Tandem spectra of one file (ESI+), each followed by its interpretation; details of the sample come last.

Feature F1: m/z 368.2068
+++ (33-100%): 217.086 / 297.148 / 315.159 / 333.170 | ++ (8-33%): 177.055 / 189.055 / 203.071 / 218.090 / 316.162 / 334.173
Fragment formulas: 333.170 C19H25O5+, 315.159 C19H23O4+, 297.148 C19H21O3+, 189.055 C11H9O3+, 177.055 C10H9O3+. Likely formula C19H26O6 ([M+NH4]+, ion C19H30NO6+). Observed at 231 s.

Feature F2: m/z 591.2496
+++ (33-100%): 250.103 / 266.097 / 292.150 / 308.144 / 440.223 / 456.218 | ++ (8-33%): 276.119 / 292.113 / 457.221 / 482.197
Peaks explained: 292.150 C20H19FN+, 276.119 C19H15FN+, 250.103 C17H13FN+. Likely formula C33H35FN2O7 ([M+H]+, ion C33H36FN2O7+). Observed at 248 s.

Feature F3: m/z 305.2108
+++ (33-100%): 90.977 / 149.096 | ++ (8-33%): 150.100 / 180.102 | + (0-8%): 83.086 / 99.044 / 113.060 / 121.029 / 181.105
Main product ions: 149.096 C10H13O+, 121.029 C7H5O2+, 113.060 C6H9O2+, 99.044 C5H7O2+. Likely formula C19H28O3 ([M+H]+, ion C19H29O3+). Observed at 253 s.
Possible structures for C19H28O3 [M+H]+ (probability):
  Cc1cc(C)c2c(c1C)OC(C)(CCCC(C)C(=O)O)CC2 (in silico) 15%
  not listed 85%

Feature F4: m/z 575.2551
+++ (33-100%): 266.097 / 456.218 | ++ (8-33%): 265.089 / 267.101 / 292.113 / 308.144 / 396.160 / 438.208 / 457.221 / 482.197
Likely formula C33H35FN2O6 ([M+H]+, ion C33H36FN2O6+). Observed at 255 s.

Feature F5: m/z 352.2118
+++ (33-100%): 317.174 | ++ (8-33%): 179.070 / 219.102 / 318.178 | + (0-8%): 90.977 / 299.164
Main product ions: 317.174 C19H25O4+, 299.164 C19H23O3+, 219.102 C13H15O3+, 179.070 C10H11O3+. Likely formula C19H26O5 ([M+NH4]+, ion C19H30NO5+). Observed at 275 s.

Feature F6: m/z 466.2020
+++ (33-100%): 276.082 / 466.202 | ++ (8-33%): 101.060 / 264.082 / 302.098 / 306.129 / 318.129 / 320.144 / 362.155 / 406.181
Fragment formulas: 306.129 C20H17FNO+, 302.098 C20H13FNO+, 276.082 C18H11FNO+, 101.060 C5H9O2+. Likely formula C27H28FNO5 ([M+H]+, ion C27H29FNO5+). Observed at 281 s.
Possible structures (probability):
  CC(C)c1c(C(=O)O)c(-c2ccccc2)c(-c2ccc(F)cc2)n1CCC1CC(O)CC(=O)O1 as [M+H]+ 8%
  CC(C)n1c(CCC2CC(O)CC(=O)O2)c(-c2ccc(F)cc2)c(-c2ccccc2)c1C(=O)O as [M+H]+ 7%
  CC(C)c1c2c(c(-c3ccc(F)cc3)n1CCC(O)CC(O)CC(=O)O)-c1ccccc1C2=O as [M+H]+ (in silico) 7%
  CC(C)c1c(C(=O)O)c(-c2ccccc2)c(-c2ccc(F)cc2)n1CCC(O)CC(O)CC(=O)O as [M+H-H2O]+ 4%
  not listed 74%

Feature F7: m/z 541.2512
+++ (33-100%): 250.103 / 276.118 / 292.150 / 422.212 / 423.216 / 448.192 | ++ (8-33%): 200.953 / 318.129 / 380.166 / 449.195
Assigned ions: 292.150 C20H19FN+, 276.118 C19H15FN+, 250.103 C17H13FN+. Composition C33H34FN2O4+; not identified further. Observed at 307 s.

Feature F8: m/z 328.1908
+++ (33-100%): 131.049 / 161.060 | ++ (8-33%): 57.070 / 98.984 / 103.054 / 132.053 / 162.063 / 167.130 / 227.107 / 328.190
Main product ions: 161.060 C10H9O2+, 131.049 C9H7O+, 103.054 C8H7+, 57.070 C4H9+. Composition C20H26NO3+; not identified further. Observed at 312 s.

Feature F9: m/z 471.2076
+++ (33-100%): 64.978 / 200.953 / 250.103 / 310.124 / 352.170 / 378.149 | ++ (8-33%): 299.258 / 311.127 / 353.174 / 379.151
Likely formula C29H27FN2O3 ([M+H]+, ion C29H28FN2O3+). Observed at 313 s.
Possible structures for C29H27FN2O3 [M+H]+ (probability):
  CC(C)c1c(C(=O)Nc2ccccc2)c(-c2ccccc2)c(-c2ccc(F)cc2)n1CCC(=O)O (in silico) 19%
  not listed 81%

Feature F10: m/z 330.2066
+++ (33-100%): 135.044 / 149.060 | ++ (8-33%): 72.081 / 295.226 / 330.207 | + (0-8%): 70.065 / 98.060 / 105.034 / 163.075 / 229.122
Assigned ions: 149.060 C9H9O2+, 135.044 C8H7O2+, 105.034 C7H5O+, 72.081 C4H10N+. Likely formula C20H27NO3 ([M+H]+, ion C20H28NO3+). Observed at 319 s.
Possible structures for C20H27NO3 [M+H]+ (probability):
  Piperamide-C9:1, O=C(CCCCCCC=Cc1ccc2c(c1)OCO2)N1CCCC1 30%
  CC(C)CNC(=O)C=CCCCC=CCc1ccc2c(c1)OCO2 5%
  not listed 65%

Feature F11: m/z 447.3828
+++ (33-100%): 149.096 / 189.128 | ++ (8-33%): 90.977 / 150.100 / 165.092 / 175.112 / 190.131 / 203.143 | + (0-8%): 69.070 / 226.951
Main product ions: 189.128 C13H17O+, 149.096 C10H13O+. Likely formula C29H50O3 ([M+H]+, ion C29H51O3+). Observed at 319 s.
Possible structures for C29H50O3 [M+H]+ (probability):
  13-hydroxy-alpha-tocopherol, Cc1c(C)c2c(c(C)c1O)CCC(C)(CCCC(C)CCCC(C)CCCC(C)CO)O2 7%
  Cc1c(C)c2c(c(C)c1O)CCC(C)(CCCC(C)CCCC(C)CCCC(C)(C)O)O2 5%
  Tocopherylquinone, CC1=C(C)C(=O)C(CCC(C)(O)CCCC(C)CCCC(C)CCCC(C)C)=C(C)C1=O 3%
  not listed 85%

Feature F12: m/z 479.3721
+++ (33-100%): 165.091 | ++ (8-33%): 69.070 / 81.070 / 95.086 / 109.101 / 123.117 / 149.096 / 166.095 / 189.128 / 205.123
Fragments: 165.091 C10H13O2+, 149.096 C10H13O+, 95.086 C7H11+, 69.070 C5H9+. Likely formula C29H50O5 ([M+H]+, ion C29H51O5+). Observed at 330 s.
Possible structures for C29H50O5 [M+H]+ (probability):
  Cc1c(C)c2c(c(C)c1O)CCC(C)(CCCC(C)CCCC(C)(O)CCC(O)C(C)(C)O)O2 30%
  Cc1c(C)c2c(c(C)c1O)CCC(C)(CCCC(CO)CCCC(CO)CCCC(C)CO)O2 12%
  CCC(O)C(O)CCC(C)(O)CCCC(C)CCCC1(C)CCc2c(C)c(O)c(C)c(C)c2O1 6%
  not listed 52%

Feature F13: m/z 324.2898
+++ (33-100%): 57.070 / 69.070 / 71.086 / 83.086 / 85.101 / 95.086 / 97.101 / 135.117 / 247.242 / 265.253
Peaks explained: 71.086 C5H11+, 57.070 C4H9+. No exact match. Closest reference: FA 18:1 amide ([M+H]+ 282.2791), shifted by +42.0106 (+C2H2O). So [M+H]+ of C20H37NO2. Suggests an acetyl group added. Treat the relationship as a lead only. Observed at 358 s.

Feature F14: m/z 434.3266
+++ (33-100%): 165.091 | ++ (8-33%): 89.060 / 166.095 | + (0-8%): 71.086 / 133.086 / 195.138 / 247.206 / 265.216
Main product ions: 265.216 C17H29O2+, 247.206 C17H27O+, 165.091 C10H13O2+, 71.086 C5H11+. Likely formula C26H40O4 ([M+NH4]+, ion C26H44NO4+). Likely class: Prenol lipids. Observed at 377 s.
Possible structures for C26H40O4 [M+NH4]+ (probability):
  CC(=CCCCCC(C)C(=O)O)CCCC1(C)CCc2c(C)c(O)c(C)c(C)c2O1 14%
  Cc1c(C)c2c(c(C)c1OCC(=O)O)CCC(C)(C=CCC(C)CCCC(C)C)O2 4%
  CC(=CCCC1(C)CCc2c(C)c(O)c(C)c(C)c2O1)CCCC(C)CCC(=O)O (in silico) 3%
  not listed 79%

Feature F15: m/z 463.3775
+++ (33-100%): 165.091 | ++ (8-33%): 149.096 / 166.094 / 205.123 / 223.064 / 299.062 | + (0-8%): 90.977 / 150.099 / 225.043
Peaks explained: 205.123 C13H17O2+, 165.091 C10H13O2+, 149.096 C10H13O+. Likely formula C29H50O4 ([M+H]+, ion C29H51O4+). Observed at 385 s.
Possible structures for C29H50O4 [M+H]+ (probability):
  Cc1c(C)c2c(c(C)c1O)CCC(C)(CCCC(C)CCCC(C)(O)CCCC(C)(C)O)O2 30%
  Cc1c(C)c2c(c(C)c1O)CCC(C)(CCCC(C)CC(O)CC(C)CCCC(C)(C)O)O2 8%
  Cc1c(C)c2c(c(C)c1O)CC(OO)C(C)(CCCC(C)CCCC(C)CCCC(C)C)O2 4%
  not listed 58%

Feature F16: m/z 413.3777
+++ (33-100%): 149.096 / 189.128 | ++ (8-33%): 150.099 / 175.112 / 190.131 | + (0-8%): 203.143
Assigned ions: 203.143 C14H19O+, 189.128 C13H17O+, 175.112 C12H15O+, 149.096 C10H13O+. Composition C29H49O+; not identified further. Observed at 394 s.

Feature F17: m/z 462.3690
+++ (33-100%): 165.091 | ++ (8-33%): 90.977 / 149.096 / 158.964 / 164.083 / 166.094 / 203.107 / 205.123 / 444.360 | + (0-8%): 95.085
Assigned ions: 205.123 C13H17O2+, 165.091 C10H13O2+, 149.096 C10H13O+. Formula only (level 4): C27H47N3O3, [M+H]+. Observed at 398 s.

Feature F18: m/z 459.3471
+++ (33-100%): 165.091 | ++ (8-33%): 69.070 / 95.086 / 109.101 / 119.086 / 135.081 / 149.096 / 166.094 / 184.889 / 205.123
Fragments: 205.123 C13H17O2+, 165.091 C10H13O2+, 149.096 C10H13O+, 119.086 C9H11+, 109.101 C8H13+, 95.086 C7H11+. Likely formula C29H46O4 ([M+H]+, ion C29H47O4+). Observed at 400 s.
Possible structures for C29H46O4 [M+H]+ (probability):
  CC(=CCCC(C)CCCC(C)CCCC1(C)CCc2c(C)c(O)c(C)c(C)c2O1)C(=O)O (in silico) 13%
  Cc1c(C)c2c(c(C=O)c1O)CCC(C)(C(=O)CCC(C)CCCC(C)CCCC(C)C)O2 12%
  CCCC(Oc1c(C)c(C)c2c(c1C)CCC(C)(C=CCC(C)CCCC(C)C)O2)C(=O)O 3%
  not listed 72%

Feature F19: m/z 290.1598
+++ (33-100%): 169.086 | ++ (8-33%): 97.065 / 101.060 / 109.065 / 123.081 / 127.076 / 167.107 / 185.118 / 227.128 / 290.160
Fragments: 227.128 C12H19O4+, 169.086 C9H13O3+, 127.076 C7H11O2+, 109.065 C7H9O+, 101.060 C5H9O2+, 97.065 C6H9O+. Composition C13H24NO6+; not identified further. Observed at 422 s.

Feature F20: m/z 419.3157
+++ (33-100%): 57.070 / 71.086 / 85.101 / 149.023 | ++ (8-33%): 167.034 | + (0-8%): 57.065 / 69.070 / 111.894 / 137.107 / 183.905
Main product ions: 167.034 C8H7O4+, 149.023 C8H5O3+, 85.101 C6H13+, 71.086 C5H11+, 69.070 C5H9+, 57.070 C4H9+. C26H43O4+ fits the precursor and fragments; [M+H]+ of C26H42O4. Structure not assigned. Observed at 461 s.
